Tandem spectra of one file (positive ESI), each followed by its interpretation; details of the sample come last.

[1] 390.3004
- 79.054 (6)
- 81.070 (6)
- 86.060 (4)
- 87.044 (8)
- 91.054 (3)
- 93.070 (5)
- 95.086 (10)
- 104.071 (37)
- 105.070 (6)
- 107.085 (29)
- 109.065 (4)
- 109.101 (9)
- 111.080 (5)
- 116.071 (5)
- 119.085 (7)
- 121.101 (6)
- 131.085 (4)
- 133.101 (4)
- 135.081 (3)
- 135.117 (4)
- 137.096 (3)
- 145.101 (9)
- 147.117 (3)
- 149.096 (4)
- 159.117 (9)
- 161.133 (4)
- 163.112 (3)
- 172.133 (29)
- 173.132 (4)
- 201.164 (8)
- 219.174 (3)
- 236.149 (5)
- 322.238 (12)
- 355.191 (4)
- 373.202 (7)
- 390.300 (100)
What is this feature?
Likely formula C24H39NO3 ([M+H]+, ion C24H40NO3+). tR 7.9 min.
Fragment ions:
m/z 79.054 C6H7+
m/z 81.070 C6H9+
m/z 86.060 C4H8NO+
m/z 87.044 C4H7O2+
m/z 91.054 C7H7+
m/z 93.070 C7H9+
m/z 95.086 C7H11+
m/z 104.071 C4H10NO2+
m/z 105.070 C8H9+
m/z 107.085 C8H11+
m/z 109.065 C7H9O+
m/z 109.101 C8H13+
m/z 111.080 C7H11O+
m/z 116.071 C5H10NO2+
m/z 119.085 C9H11+
m/z 131.085 C10H11+
m/z 135.081 C9H11O+
m/z 135.117 C10H15+
m/z 137.096 C9H13O+
m/z 145.101 C11H13+
m/z 147.117 C11H15+
m/z 149.096 C10H13O+
m/z 159.117 C12H15+
m/z 161.133 C12H17+
m/z 163.112 C11H15O+
m/z 172.133 C9H18NO2+
m/z 173.132 C13H17+
m/z 201.164 C15H21+
m/z 219.174 C15H23O+
m/z 322.238 C19H32NO3+
m/z 390.300 precursor

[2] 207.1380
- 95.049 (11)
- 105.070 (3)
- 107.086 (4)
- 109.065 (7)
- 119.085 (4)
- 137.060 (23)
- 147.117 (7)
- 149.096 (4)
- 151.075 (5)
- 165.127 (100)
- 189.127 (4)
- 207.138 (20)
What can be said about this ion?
Ion formula C13H19O2+; adduct and structure open. tR 7.9 min.
Fragment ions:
m/z 95.049 C6H7O+
m/z 107.086 C8H11+
m/z 109.065 C7H9O+
m/z 119.085 C9H11+
m/z 137.060 C8H9O2+
m/z 147.117 C11H15+
m/z 149.096 C10H13O+
m/z 151.075 C9H11O2+
m/z 165.127 C11H17O+
m/z 189.127 C13H17O+
m/z 207.138 precursor

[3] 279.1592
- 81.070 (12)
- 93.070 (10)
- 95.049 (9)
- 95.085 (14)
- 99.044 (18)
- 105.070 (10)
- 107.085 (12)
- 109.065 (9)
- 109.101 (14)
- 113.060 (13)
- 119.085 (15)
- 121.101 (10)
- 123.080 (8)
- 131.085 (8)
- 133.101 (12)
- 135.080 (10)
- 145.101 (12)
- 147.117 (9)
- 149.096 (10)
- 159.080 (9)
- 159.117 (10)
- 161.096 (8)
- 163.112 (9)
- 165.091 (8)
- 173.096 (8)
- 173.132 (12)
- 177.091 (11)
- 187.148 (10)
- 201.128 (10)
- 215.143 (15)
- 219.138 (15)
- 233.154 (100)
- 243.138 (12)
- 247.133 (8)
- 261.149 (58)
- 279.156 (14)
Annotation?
Likely formula C16H22O4 ([M+H]+, ion C16H23O4+). tR 7.9 min.
Fragment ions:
m/z 81.070 C6H9+
m/z 93.070 C7H9+
m/z 95.049 C6H7O+
m/z 95.085 C7H11+
m/z 99.044 C5H7O2+
m/z 105.070 C8H9+
m/z 107.085 C8H11+
m/z 109.065 C7H9O+
m/z 109.101 C8H13+
m/z 113.060 C6H9O2+
m/z 119.085 C9H11+
m/z 131.085 C10H11+
m/z 135.080 C9H11O+
m/z 145.101 C11H13+
m/z 147.117 C11H15+
m/z 149.096 C10H13O+
m/z 159.080 C11H11O+
m/z 159.117 C12H15+
m/z 161.096 C11H13O+
m/z 163.112 C11H15O+
m/z 165.091 C10H13O2+
m/z 173.096 C12H13O+
m/z 173.132 C13H17+
m/z 177.091 C11H13O2+
m/z 187.148 C14H19+
m/z 201.128 C14H17O+
m/z 215.143 C15H19O+
m/z 219.138 C14H19O2+
m/z 233.154 C15H21O2+
m/z 243.138 C16H19O2+
m/z 247.133 C15H19O3+
m/z 261.149 C16H21O3+

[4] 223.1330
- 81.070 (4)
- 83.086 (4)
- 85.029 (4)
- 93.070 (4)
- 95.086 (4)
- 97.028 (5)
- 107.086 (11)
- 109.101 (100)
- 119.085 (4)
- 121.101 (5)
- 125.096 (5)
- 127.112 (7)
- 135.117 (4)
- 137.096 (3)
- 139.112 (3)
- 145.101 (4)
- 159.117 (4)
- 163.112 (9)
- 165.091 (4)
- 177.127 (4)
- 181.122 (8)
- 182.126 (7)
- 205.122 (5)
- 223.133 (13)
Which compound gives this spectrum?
Ion formula C13H19O3+; adduct and structure open. tR 7.9 min.
Fragment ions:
m/z 97.028 C5H5O2+
m/z 107.086 C8H11+
m/z 109.101 C8H13+
m/z 119.085 C9H11+
m/z 125.096 C8H13O+
m/z 127.112 C8H15O+
m/z 135.117 C10H15+
m/z 145.101 C11H13+
m/z 163.112 C11H15O+
m/z 181.122 C11H17O2+
m/z 205.122 C13H17O2+
m/z 223.133 precursor

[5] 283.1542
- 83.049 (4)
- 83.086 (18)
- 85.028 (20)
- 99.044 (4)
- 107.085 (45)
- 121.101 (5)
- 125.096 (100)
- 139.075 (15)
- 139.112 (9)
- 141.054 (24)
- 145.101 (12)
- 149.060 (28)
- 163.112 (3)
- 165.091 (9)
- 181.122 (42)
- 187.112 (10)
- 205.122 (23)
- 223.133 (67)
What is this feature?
Ion formula C15H23O5+; adduct and structure open. tR 8.0 min.
Fragment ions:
m/z 83.049 C5H7O+
m/z 83.086 C6H11+
m/z 85.028 C4H5O2+
m/z 107.085 C8H11+
m/z 125.096 C8H13O+
m/z 139.075 C8H11O2+
m/z 139.112 C9H15O+
m/z 141.054 C7H9O3+
m/z 145.101 C11H13+
m/z 149.060 C9H9O2+
m/z 165.091 C10H13O2+
m/z 181.122 C11H17O2+
m/z 187.112 C13H15O+
m/z 205.122 C13H17O2+
m/z 223.133 C13H19O3+

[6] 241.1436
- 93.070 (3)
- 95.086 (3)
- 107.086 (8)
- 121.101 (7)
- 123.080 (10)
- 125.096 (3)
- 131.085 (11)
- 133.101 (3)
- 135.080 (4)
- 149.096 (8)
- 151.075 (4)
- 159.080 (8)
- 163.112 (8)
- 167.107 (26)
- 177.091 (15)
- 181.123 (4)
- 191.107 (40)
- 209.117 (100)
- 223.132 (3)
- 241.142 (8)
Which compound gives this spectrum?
Likely formula C13H20O4 ([M+H]+, ion C13H21O4+). tR 8.0 min.
Fragment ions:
m/z 107.086 C8H11+
m/z 131.085 C10H11+
m/z 135.080 C9H11O+
m/z 149.096 C10H13O+
m/z 159.080 C11H11O+
m/z 163.112 C11H15O+
m/z 167.107 C10H15O2+
m/z 177.091 C11H13O2+
m/z 191.107 C12H15O2+
m/z 209.117 C12H17O3+
m/z 241.142 precursor

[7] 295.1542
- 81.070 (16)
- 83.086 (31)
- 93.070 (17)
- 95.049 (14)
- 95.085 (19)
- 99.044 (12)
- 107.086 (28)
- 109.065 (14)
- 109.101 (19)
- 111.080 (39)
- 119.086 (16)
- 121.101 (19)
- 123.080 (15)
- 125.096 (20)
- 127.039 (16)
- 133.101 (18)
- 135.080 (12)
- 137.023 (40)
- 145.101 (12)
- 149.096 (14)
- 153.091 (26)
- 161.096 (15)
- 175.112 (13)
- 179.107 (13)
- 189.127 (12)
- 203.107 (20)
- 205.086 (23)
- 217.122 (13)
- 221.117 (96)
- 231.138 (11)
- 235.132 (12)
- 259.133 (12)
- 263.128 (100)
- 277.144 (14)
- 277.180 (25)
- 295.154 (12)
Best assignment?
Likely formula C16H22O5 ([M+H]+, ion C16H23O5+). tR 8.0 min.
Fragment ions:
m/z 81.070 C6H9+
m/z 83.086 C6H11+
m/z 93.070 C7H9+
m/z 95.049 C6H7O+
m/z 95.085 C7H11+
m/z 99.044 C5H7O2+
m/z 107.086 C8H11+
m/z 109.065 C7H9O+
m/z 109.101 C8H13+
m/z 111.080 C7H11O+
m/z 119.086 C9H11+
m/z 125.096 C8H13O+
m/z 127.039 C6H7O3+
m/z 135.080 C9H11O+
m/z 137.023 C7H5O3+
m/z 145.101 C11H13+
m/z 149.096 C10H13O+
m/z 153.091 C9H13O2+
m/z 161.096 C11H13O+
m/z 175.112 C12H15O+
m/z 179.107 C11H15O2+
m/z 189.127 C13H17O+
m/z 203.107 C13H15O2+
m/z 205.086 C12H13O3+
m/z 217.122 C14H17O2+
m/z 221.117 C13H17O3+
m/z 231.138 C15H19O2+
m/z 235.132 C14H19O3+
m/z 259.133 C16H19O3+
m/z 263.128 C15H19O4+
m/z 277.144 C16H21O4+
m/z 295.154 precursor

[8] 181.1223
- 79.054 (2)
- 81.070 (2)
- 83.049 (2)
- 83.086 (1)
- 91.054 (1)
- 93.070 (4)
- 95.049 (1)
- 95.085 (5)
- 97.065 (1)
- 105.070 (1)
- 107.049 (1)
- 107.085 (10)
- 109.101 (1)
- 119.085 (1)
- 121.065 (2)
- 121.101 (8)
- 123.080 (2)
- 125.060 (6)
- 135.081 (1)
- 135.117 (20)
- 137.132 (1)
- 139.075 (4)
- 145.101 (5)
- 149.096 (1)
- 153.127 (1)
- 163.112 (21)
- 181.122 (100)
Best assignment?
C11H16O2, seen as [M+H]+. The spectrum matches Dihydroactinidiolide, C12=CC(=O)OC1(C)CCCC2(C)C (MSI level 2). Class: Organoheterocyclic compounds / Benzofurans. Possibly an in-source product of scan 5. tR 8.0 min.
Fragment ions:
m/z 79.054 C6H7+
m/z 81.070 C6H9+
m/z 83.086 C6H11+
m/z 91.054 C7H7+
m/z 93.070 C7H9+
m/z 95.085 C7H11+
m/z 97.065 C6H9O+
m/z 105.070 C8H9+
m/z 107.049 C7H7O+
m/z 107.085 C8H11+
m/z 109.101 C8H13+
m/z 119.085 C9H11+
m/z 121.065 C8H9O+
m/z 125.060 C7H9O2+
m/z 135.117 C10H15+
m/z 137.132 C10H17+
m/z 139.075 C8H11O2+
m/z 145.101 C11H13+
m/z 153.127 C10H17O+
m/z 163.112 C11H15O+
m/z 181.122 precursor

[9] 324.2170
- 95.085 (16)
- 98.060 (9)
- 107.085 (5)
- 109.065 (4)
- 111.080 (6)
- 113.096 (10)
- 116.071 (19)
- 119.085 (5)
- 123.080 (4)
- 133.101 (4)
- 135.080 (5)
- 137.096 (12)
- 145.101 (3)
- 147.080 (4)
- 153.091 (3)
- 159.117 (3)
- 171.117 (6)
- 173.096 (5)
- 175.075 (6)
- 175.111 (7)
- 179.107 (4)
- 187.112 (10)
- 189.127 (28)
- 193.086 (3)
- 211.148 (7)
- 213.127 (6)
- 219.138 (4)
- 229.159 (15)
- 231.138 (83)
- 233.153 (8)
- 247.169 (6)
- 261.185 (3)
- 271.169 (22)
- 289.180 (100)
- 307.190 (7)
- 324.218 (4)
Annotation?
Ion formula C18H30NO4+; adduct and structure open. tR 8.0 min.
Fragment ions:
m/z 95.085 C7H11+
m/z 107.085 C8H11+
m/z 109.065 C7H9O+
m/z 111.080 C7H11O+
m/z 113.096 C7H13O+
m/z 119.085 C9H11+
m/z 135.080 C9H11O+
m/z 137.096 C9H13O+
m/z 147.080 C10H11O+
m/z 171.117 C13H15+
m/z 173.096 C12H13O+
m/z 175.075 C11H11O2+
m/z 175.111 C12H15O+
m/z 179.107 C11H15O2+
m/z 189.127 C13H17O+
m/z 211.148 C16H19+
m/z 213.127 C15H17O+
m/z 229.159 C16H21O+
m/z 231.138 C15H19O2+
m/z 233.153 C15H21O2+
m/z 247.169 C16H23O2+
m/z 271.169 C18H23O2+
m/z 289.180 C18H25O3+
m/z 307.190 C18H27O4+
m/z 324.218 precursor

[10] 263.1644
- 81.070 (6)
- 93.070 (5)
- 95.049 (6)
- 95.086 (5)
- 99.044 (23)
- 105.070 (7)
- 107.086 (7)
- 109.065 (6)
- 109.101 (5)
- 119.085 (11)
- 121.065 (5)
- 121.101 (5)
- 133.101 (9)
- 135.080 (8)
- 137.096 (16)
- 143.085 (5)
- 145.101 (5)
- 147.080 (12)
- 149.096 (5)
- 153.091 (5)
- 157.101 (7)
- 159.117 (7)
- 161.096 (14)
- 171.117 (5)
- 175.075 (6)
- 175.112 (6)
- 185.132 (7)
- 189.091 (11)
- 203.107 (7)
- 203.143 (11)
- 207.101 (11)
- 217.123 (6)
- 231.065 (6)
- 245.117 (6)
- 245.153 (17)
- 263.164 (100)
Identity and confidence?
Ion formula C16H23O3+; adduct and structure open. tR 8.0 min.
Fragment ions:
m/z 81.070 C6H9+
m/z 93.070 C7H9+
m/z 95.049 C6H7O+
m/z 95.086 C7H11+
m/z 99.044 C5H7O2+
m/z 105.070 C8H9+
m/z 107.086 C8H11+
m/z 109.065 C7H9O+
m/z 109.101 C8H13+
m/z 119.085 C9H11+
m/z 121.065 C8H9O+
m/z 135.080 C9H11O+
m/z 137.096 C9H13O+
m/z 143.085 C11H11+
m/z 145.101 C11H13+
m/z 147.080 C10H11O+
m/z 149.096 C10H13O+
m/z 153.091 C9H13O2+
m/z 157.101 C12H13+
m/z 159.117 C12H15+
m/z 161.096 C11H13O+
m/z 171.117 C13H15+
m/z 175.075 C11H11O2+
m/z 175.112 C12H15O+
m/z 185.132 C14H17+
m/z 189.091 C12H13O2+
m/z 203.107 C13H15O2+
m/z 203.143 C14H19O+
m/z 207.101 C12H15O3+
m/z 217.123 C14H17O2+
m/z 245.153 C16H21O2+
m/z 263.164 precursor

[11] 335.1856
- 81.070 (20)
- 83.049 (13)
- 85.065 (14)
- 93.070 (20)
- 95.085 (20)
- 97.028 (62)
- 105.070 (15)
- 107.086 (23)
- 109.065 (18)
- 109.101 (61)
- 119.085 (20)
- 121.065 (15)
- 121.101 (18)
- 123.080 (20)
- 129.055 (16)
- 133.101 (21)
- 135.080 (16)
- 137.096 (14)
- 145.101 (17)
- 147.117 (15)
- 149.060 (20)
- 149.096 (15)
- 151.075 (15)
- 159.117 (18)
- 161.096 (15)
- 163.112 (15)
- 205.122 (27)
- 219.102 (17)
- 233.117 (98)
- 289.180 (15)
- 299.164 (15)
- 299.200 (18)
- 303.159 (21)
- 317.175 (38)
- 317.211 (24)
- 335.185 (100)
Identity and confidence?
Ion formula C19H27O5+; adduct and structure open. tR 8.0 min.
Fragment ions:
m/z 81.070 C6H9+
m/z 83.049 C5H7O+
m/z 85.065 C5H9O+
m/z 93.070 C7H9+
m/z 95.085 C7H11+
m/z 97.028 C5H5O2+
m/z 105.070 C8H9+
m/z 107.086 C8H11+
m/z 109.065 C7H9O+
m/z 109.101 C8H13+
m/z 119.085 C9H11+
m/z 121.065 C8H9O+
m/z 129.055 C6H9O3+
m/z 135.080 C9H11O+
m/z 137.096 C9H13O+
m/z 145.101 C11H13+
m/z 147.117 C11H15+
m/z 149.060 C9H9O2+
m/z 149.096 C10H13O+
m/z 151.075 C9H11O2+
m/z 159.117 C12H15+
m/z 161.096 C11H13O+
m/z 163.112 C11H15O+
m/z 205.122 C13H17O2+
m/z 219.102 C13H15O3+
m/z 233.117 C14H17O3+
m/z 289.180 C18H25O3+
m/z 299.164 C19H23O3+
m/z 303.159 C18H23O4+
m/z 317.175 C19H25O4+
m/z 335.185 precursor

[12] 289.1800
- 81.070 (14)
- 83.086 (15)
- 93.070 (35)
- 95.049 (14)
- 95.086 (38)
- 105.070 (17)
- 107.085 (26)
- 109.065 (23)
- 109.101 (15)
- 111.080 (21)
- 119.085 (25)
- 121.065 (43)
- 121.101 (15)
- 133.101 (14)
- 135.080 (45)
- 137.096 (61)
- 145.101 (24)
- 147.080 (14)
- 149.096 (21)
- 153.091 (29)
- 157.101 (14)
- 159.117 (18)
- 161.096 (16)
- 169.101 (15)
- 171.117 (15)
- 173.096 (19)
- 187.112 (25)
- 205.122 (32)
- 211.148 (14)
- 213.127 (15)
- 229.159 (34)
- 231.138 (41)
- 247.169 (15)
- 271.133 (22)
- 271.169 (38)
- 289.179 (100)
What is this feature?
Ion formula C18H25O3+; adduct and structure open. tR 8.0 min.
Fragment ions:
m/z 81.070 C6H9+
m/z 83.086 C6H11+
m/z 93.070 C7H9+
m/z 95.049 C6H7O+
m/z 95.086 C7H11+
m/z 105.070 C8H9+
m/z 107.085 C8H11+
m/z 109.065 C7H9O+
m/z 109.101 C8H13+
m/z 111.080 C7H11O+
m/z 119.085 C9H11+
m/z 121.065 C8H9O+
m/z 135.080 C9H11O+
m/z 137.096 C9H13O+
m/z 145.101 C11H13+
m/z 147.080 C10H11O+
m/z 149.096 C10H13O+
m/z 153.091 C9H13O2+
m/z 157.101 C12H13+
m/z 159.117 C12H15+
m/z 161.096 C11H13O+
m/z 169.101 C13H13+
m/z 171.117 C13H15+
m/z 173.096 C12H13O+
m/z 187.112 C13H15O+
m/z 205.122 C13H17O2+
m/z 211.148 C16H19+
m/z 213.127 C15H17O+
m/z 229.159 C16H21O+
m/z 231.138 C15H19O2+
m/z 247.169 C16H23O2+
m/z 271.169 C18H23O2+
m/z 289.179 precursor

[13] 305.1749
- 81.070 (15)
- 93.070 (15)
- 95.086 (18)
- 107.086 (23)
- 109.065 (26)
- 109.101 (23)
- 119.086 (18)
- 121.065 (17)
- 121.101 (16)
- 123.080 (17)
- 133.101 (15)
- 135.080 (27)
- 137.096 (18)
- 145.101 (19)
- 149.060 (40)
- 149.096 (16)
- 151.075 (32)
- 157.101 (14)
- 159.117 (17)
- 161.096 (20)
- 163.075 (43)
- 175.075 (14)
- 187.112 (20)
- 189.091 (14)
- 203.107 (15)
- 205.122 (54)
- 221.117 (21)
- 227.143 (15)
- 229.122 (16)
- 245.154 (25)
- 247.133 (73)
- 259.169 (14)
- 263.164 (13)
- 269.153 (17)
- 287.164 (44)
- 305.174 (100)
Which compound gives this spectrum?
Ion formula C18H25O4+; adduct and structure open. tR 8.0 min.
Fragment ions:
m/z 81.070 C6H9+
m/z 93.070 C7H9+
m/z 95.086 C7H11+
m/z 107.086 C8H11+
m/z 109.065 C7H9O+
m/z 109.101 C8H13+
m/z 119.086 C9H11+
m/z 121.065 C8H9O+
m/z 135.080 C9H11O+
m/z 137.096 C9H13O+
m/z 145.101 C11H13+
m/z 149.060 C9H9O2+
m/z 149.096 C10H13O+
m/z 151.075 C9H11O2+
m/z 157.101 C12H13+
m/z 159.117 C12H15+
m/z 161.096 C11H13O+
m/z 163.075 C10H11O2+
m/z 175.075 C11H11O2+
m/z 187.112 C13H15O+
m/z 189.091 C12H13O2+
m/z 203.107 C13H15O2+
m/z 205.122 C13H17O2+
m/z 221.117 C13H17O3+
m/z 227.143 C16H19O+
m/z 229.122 C15H17O2+
m/z 245.154 C16H21O2+
m/z 247.133 C15H19O3+
m/z 259.169 C17H23O2+
m/z 263.164 C16H23O3+
m/z 269.153 C18H21O2+
m/z 287.164 C18H23O3+
m/z 305.174 precursor

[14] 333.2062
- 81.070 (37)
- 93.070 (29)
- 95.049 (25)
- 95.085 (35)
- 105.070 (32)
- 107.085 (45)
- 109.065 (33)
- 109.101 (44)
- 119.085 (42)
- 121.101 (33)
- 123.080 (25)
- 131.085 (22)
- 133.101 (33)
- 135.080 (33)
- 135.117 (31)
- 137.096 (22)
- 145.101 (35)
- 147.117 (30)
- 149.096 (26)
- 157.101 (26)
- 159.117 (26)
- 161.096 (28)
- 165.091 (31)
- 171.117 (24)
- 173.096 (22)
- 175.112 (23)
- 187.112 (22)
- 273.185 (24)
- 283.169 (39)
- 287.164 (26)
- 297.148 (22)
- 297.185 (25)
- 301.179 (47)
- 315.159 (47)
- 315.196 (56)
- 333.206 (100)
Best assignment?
Ion formula C20H29O4+; adduct and structure open. tR 8.0 min.
Fragment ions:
m/z 81.070 C6H9+
m/z 93.070 C7H9+
m/z 95.049 C6H7O+
m/z 95.085 C7H11+
m/z 105.070 C8H9+
m/z 107.085 C8H11+
m/z 109.065 C7H9O+
m/z 109.101 C8H13+
m/z 119.085 C9H11+
m/z 131.085 C10H11+
m/z 135.080 C9H11O+
m/z 135.117 C10H15+
m/z 137.096 C9H13O+
m/z 145.101 C11H13+
m/z 147.117 C11H15+
m/z 149.096 C10H13O+
m/z 157.101 C12H13+
m/z 159.117 C12H15+
m/z 161.096 C11H13O+
m/z 165.091 C10H13O2+
m/z 171.117 C13H15+
m/z 173.096 C12H13O+
m/z 175.112 C12H15O+
m/z 187.112 C13H15O+
m/z 273.185 C18H25O2+
m/z 283.169 C19H23O2+
m/z 287.164 C18H23O3+
m/z 297.185 C20H25O2+
m/z 301.179 C19H25O3+
m/z 315.196 C20H27O3+
m/z 333.206 precursor

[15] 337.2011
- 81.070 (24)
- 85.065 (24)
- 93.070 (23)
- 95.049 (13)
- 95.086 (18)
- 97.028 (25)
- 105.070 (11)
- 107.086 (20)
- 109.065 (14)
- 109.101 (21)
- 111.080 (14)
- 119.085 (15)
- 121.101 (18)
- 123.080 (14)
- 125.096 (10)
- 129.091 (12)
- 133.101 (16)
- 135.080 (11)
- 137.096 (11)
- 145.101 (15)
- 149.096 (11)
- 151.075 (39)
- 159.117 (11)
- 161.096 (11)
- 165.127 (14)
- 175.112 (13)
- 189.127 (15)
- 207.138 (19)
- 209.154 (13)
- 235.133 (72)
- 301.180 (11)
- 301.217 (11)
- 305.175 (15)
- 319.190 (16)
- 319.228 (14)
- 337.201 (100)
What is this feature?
Ion formula C19H29O5+; adduct and structure open. tR 8.0 min.
Fragment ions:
m/z 81.070 C6H9+
m/z 85.065 C5H9O+
m/z 93.070 C7H9+
m/z 95.049 C6H7O+
m/z 95.086 C7H11+
m/z 97.028 C5H5O2+
m/z 105.070 C8H9+
m/z 107.086 C8H11+
m/z 109.065 C7H9O+
m/z 109.101 C8H13+
m/z 111.080 C7H11O+
m/z 119.085 C9H11+
m/z 125.096 C8H13O+
m/z 129.091 C7H13O2+
m/z 135.080 C9H11O+
m/z 137.096 C9H13O+
m/z 145.101 C11H13+
m/z 149.096 C10H13O+
m/z 151.075 C9H11O2+
m/z 159.117 C12H15+
m/z 161.096 C11H13O+
m/z 165.127 C11H17O+
m/z 175.112 C12H15O+
m/z 189.127 C13H17O+
m/z 207.138 C13H19O2+
m/z 209.154 C13H21O2+
m/z 235.133 C14H19O3+
m/z 301.180 C19H25O3+
m/z 305.175 C18H25O4+
m/z 319.190 C19H27O4+
m/z 337.201 precursor

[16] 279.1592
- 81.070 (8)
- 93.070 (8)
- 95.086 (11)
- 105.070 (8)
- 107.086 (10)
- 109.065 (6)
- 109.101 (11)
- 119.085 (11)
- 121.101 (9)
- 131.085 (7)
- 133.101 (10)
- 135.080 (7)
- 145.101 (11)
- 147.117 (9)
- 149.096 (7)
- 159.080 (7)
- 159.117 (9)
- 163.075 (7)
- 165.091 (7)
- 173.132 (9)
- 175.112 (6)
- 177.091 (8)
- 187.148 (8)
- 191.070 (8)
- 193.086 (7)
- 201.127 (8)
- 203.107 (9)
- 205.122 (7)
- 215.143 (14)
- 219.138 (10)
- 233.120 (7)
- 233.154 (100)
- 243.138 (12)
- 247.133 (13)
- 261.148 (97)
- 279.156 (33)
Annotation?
Likely formula C16H22O4 ([M+H]+, ion C16H23O4+). tR 8.0 min.
Fragment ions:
m/z 81.070 C6H9+
m/z 93.070 C7H9+
m/z 95.086 C7H11+
m/z 105.070 C8H9+
m/z 107.086 C8H11+
m/z 109.065 C7H9O+
m/z 109.101 C8H13+
m/z 119.085 C9H11+
m/z 131.085 C10H11+
m/z 135.080 C9H11O+
m/z 145.101 C11H13+
m/z 147.117 C11H15+
m/z 149.096 C10H13O+
m/z 159.080 C11H11O+
m/z 159.117 C12H15+
m/z 163.075 C10H11O2+
m/z 165.091 C10H13O2+
m/z 173.132 C13H17+
m/z 175.112 C12H15O+
m/z 177.091 C11H13O2+
m/z 187.148 C14H19+
m/z 191.070 C11H11O3+
m/z 193.086 C11H13O3+
m/z 201.127 C14H17O+
m/z 203.107 C13H15O2+
m/z 205.122 C13H17O2+
m/z 215.143 C15H19O+
m/z 219.138 C14H19O2+
m/z 233.154 C15H21O2+
m/z 243.138 C16H19O2+
m/z 247.133 C15H19O3+
m/z 261.148 C16H21O3+
m/z 279.156 precursor

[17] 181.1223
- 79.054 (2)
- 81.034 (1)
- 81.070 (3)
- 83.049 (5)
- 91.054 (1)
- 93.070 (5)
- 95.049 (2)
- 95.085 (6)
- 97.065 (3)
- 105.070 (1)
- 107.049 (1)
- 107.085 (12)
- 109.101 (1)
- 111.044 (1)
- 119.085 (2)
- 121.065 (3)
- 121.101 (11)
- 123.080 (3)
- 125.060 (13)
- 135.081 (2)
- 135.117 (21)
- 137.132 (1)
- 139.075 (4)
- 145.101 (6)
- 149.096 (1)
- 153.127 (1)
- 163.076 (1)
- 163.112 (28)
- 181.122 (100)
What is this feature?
Dihydroactinidiolide, C11H16O2, [M+H]+, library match (level 2). SMILES CC1(C)CCCC2(C)OC(=O)C=C12. tR 8.1 min.
Fragment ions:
m/z 79.054 C6H7+
m/z 81.070 C6H9+
m/z 91.054 C7H7+
m/z 93.070 C7H9+
m/z 95.085 C7H11+
m/z 97.065 C6H9O+
m/z 105.070 C8H9+
m/z 107.049 C7H7O+
m/z 107.085 C8H11+
m/z 109.101 C8H13+
m/z 111.044 C6H7O2+
m/z 119.085 C9H11+
m/z 121.065 C8H9O+
m/z 125.060 C7H9O2+
m/z 135.117 C10H15+
m/z 137.132 C10H17+
m/z 139.075 C8H11O2+
m/z 145.101 C11H13+
m/z 153.127 C10H17O+
m/z 163.112 C11H15O+
m/z 181.122 precursor

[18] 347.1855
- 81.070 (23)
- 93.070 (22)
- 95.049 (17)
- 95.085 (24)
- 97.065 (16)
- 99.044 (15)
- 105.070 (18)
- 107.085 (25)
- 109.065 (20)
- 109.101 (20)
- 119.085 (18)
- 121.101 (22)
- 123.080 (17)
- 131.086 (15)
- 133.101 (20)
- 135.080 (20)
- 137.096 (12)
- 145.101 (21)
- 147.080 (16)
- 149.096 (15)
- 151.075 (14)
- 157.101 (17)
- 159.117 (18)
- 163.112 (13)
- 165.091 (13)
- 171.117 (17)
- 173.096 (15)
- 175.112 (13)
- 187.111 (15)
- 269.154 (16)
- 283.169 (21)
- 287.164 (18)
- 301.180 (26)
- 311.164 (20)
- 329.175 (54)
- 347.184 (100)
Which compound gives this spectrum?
Ion formula C20H27O5+; adduct and structure open. tR 8.1 min.
Fragment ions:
m/z 81.070 C6H9+
m/z 93.070 C7H9+
m/z 95.049 C6H7O+
m/z 95.085 C7H11+
m/z 97.065 C6H9O+
m/z 99.044 C5H7O2+
m/z 105.070 C8H9+
m/z 107.085 C8H11+
m/z 109.065 C7H9O+
m/z 109.101 C8H13+
m/z 119.085 C9H11+
m/z 131.086 C10H11+
m/z 135.080 C9H11O+
m/z 137.096 C9H13O+
m/z 145.101 C11H13+
m/z 147.080 C10H11O+
m/z 149.096 C10H13O+
m/z 151.075 C9H11O2+
m/z 157.101 C12H13+
m/z 159.117 C12H15+
m/z 163.112 C11H15O+
m/z 165.091 C10H13O2+
m/z 171.117 C13H15+
m/z 173.096 C12H13O+
m/z 175.112 C12H15O+
m/z 187.111 C13H15O+
m/z 269.154 C18H21O2+
m/z 283.169 C19H23O2+
m/z 287.164 C18H23O3+
m/z 301.180 C19H25O3+
m/z 311.164 C20H23O3+
m/z 329.175 C20H25O4+
m/z 347.184 precursor

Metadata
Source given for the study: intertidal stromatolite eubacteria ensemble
Acquired on: Q Exactive
Setting: stromatolite barrage pool
Site: S7
Method: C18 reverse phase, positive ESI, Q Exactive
Material: pool water (dissolved organic matter)
Project: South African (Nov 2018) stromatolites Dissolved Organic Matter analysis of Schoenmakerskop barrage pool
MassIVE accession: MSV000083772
